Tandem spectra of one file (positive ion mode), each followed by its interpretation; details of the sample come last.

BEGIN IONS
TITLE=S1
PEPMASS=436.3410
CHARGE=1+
57.070 12 C4H9+
70.065 11
71.085 13 C5H11+
72.081 5
84.044 4
84.080 4
86.096 4
110.071 4
120.080 2
129.102 4
149.023 100 C8H5O3+
167.034 11 C8H7O4+
END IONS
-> Likely formula C26H42O4 ([M+NH4]+, ion C26H46NO4+). Likely class: Benzene and substituted derivatives. Confidence 0.99. Eluted at 1.8 min.

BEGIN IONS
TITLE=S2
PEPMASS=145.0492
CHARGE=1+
53.039 8 C4H5+ (loss of C2H4O4)
55.018 4 C3H3O+ (loss of C3H6O3)
57.034 9 C3H5O+ (loss of C3H4O3)
62.929 8
71.049 38 C4H7O+ (loss of C2H2O3)
81.033 10 C5H5O+ (loss of CH2O2 + H2O)
85.028 6 C4H5O2+ (loss of C2H4O2)
89.060 3
99.044 100 C5H7O2+ (loss of CH2O2)
103.955 6
121.966 20
122.019 12
127.039 23 C6H7O3+ (loss of H2O)
145.049 16 precursor
END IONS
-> Ion formula C6H9O4+; adduct and structure open. Confidence 1.00. Eluted at 1.6 min.

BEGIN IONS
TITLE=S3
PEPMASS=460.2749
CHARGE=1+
56.050 3
69.070 7 C5H9+
70.065 23 C4H8N+
72.081 25 C4H10N+
74.060 4
83.060 15 C4H7N2+
84.044 38 C4H6NO+
84.081 36 C5H10N+
86.096 100 C5H12N+
101.071 9 C4H9N2O+
102.055 6 C4H8NO2+
110.071 3
129.066 18 C5H9N2O2+
129.102 24 C6H13N2O+
169.134 3
196.144 13 C10H18N3O+
197.128 11 C10H17N2O2+
214.155 14 C10H20N3O2+
224.139 6 C11H18N3O2+
234.109 3
242.149 15 C11H20N3O3+
442.264 9 C20H36N5O6+ (loss of H2O)
END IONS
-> Likely formula C20H37N5O7 ([M+H]+, ion C20H38N5O7+). Confidence 0.99. Eluted at 1.7 min.

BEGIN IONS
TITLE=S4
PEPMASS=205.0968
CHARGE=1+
60.045 5
72.081 10
84.081 2
91.054 2 C7H7+ (loss of C4H6N2O2)
115.054 2 C9H7+ (loss of C2H6N2O2)
117.070 3 C9H9+ (loss of C2H4N2O2)
118.065 36 C8H8N+ (*c1c[nH]c2ccccc12)
120.081 7
121.084 2
130.065 3 C9H8N+ indolylmethyl (quinolinium)
132.081 10 C9H10N+ (*Cc1c[nH]c2ccccc12)
142.065 4 C10H8N+ (loss of CH5NO2)
143.072 4
144.081 18 C10H10N+ (loss of CH3NO2)
146.060 87 C9H8NO+ (loss of C2H5NO)
159.091 9 C10H11N2+ tryptophan immonium
170.060 6 C11H8NO+ (loss of H2O + NH3)
188.070 100 C11H10NO2+ (loss of NH3)
205.098 4 precursor
END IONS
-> Level 2: Tryptophan | C11H12N2O2 | [M+H]+ | NC(Cc1c[nH]c2ccccc12)C(=O)O. Class: Organoheterocyclic compounds > Indoles and derivatives. Eluted at 1.7 min.

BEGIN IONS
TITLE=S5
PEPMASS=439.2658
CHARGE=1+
70.065 7 C4H8N+
72.081 8 C4H10N+
83.060 7 C4H7N2+
84.044 5 C4H6NO+
84.081 7 C5H10N+
86.096 19 C5H12N+
93.044 4
95.060 6 C5H7N2+
110.071 100 C5H8N3+
120.081 8 C8H10N+
129.102 3
136.075 7 C8H10NO+
164.118 14 C9H14N3+
178.134 18 C10H16N3+
209.139 17 C10H17N4O+
223.155 22 C11H19N4O+
237.134 23 C11H17N4O2+
251.150 25 C12H19N4O2+ (loss of C8H16N2O3)
332.207 3
346.224 4 C18H28N5O2+ (loss of C2H7NO3)
364.234 4
439.269 14 precursor
END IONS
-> Likely formula C20H34N6O5 ([M+H]+, ion C20H35N6O5+). Likely class: Polypeptides. Confidence 0.98. Eluted at 1.7 min.

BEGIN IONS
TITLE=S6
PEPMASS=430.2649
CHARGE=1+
60.045 8 C2H6NO+
69.070 5 C5H9+
70.065 31 C4H8N+
72.081 44 C4H10N+
84.044 17 C4H6NO+
84.081 15 C5H10N+
86.096 100 C5H12N+
101.071 3
110.071 7 C5H8N3+
116.070 4
129.102 10 C6H13N2O+
130.050 39 C5H8NO3+
143.118 15 C7H15N2O+
147.076 59 C5H11N2O3+
157.133 3
171.112 14 C8H15N2O2+
202.082 4 C7H12N3O4+
229.154 11 C11H21N2O3+
239.175 5 C13H23N2O2+ (loss of C6H13N3O4)
260.160 34 C11H22N3O4+ (loss of C8H14N2O2)
284.197 8 C14H26N3O3+ (loss of C5H10N2O3)
315.165 3
END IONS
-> Likely formula C19H35N5O6 ([M+H]+, ion C19H36N5O6+). Confidence 0.99. Eluted at 1.7 min.

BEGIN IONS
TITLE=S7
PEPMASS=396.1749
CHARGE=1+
56.050 13 C3H6N+
70.065 29 C4H8N+
72.081 24 C4H10N+
74.060 25 C3H8NO+
84.044 23 C4H6NO+
84.081 24 C5H10N+
86.096 40 C5H12N+
88.039 10 C3H6NO2+
102.055 13 C4H8NO2+
110.071 7 C5H8N3+
120.080 100 C8H10N+
129.102 16 C6H13N2O+
136.076 23 C8H10NO+
140.070 8 C7H10NO2+
145.097 7 C6H13N2O2+
166.086 19 C9H12NO2+
185.055 9 C7H9N2O4+
187.107 7 C8H15N2O3+
187.144 8 C9H19N2O2+
231.061 6 C8H11N2O6+ (loss of C10H15NO)
249.124 15 C13H17N2O3+ (loss of C5H9NO4)
277.117 14 C14H17N2O4+ (loss of C4H9NO3)
END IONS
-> Likely formula C18H25N3O7 ([M+H]+, ion C18H26N3O7+). Confidence 0.98. Eluted at 1.7 min.

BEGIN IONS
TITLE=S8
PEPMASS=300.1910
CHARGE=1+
70.065 100 C4H8N+
72.081 3
84.081 2
86.096 12 C5H12N+
116.070 8 C5H10NO2+ (loss of C9H16N2O2)
132.102 2
136.061 2
141.102 16 C7H13N2O+ (loss of C7H13NO3)
169.097 18 C8H13N2O2+ (loss of C6H13NO2)
169.134 3
187.107 4
197.128 2
203.138 2
229.154 7 C11H21N2O3+ (loss of C3H5NO)
300.191 14 precursor
END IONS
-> Likely formula C14H25N3O4 ([M+H]+, ion C14H26N3O4+). Likely class: Carboxylic acids and derivatives. Confidence 0.97. Eluted at 1.7 min.
Ranked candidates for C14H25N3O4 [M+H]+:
Ala-Ile-Pro, CCC(C)C(NC(=O)C(C)N)C(=O)N1CCCC1C(=O)O (21%)
Ala-Leu-Pro, CC(C)CC(NC(=O)C(C)N)C(=O)N1CCCC1C(=O)O (7%)
not listed (72%)

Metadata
Sample origin: Mus musculus
MS platform: Q Exactive
Study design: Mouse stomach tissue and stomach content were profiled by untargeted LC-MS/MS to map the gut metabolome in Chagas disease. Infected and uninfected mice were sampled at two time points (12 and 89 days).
Sample: time: 89 days; material: stomach tissue; health: uninfected; method: C8 reverse phase, positive ESI, Q Exactive Plus, ddMS2; stomach position: left
Dataset: Mice GIMap Stomach Positive
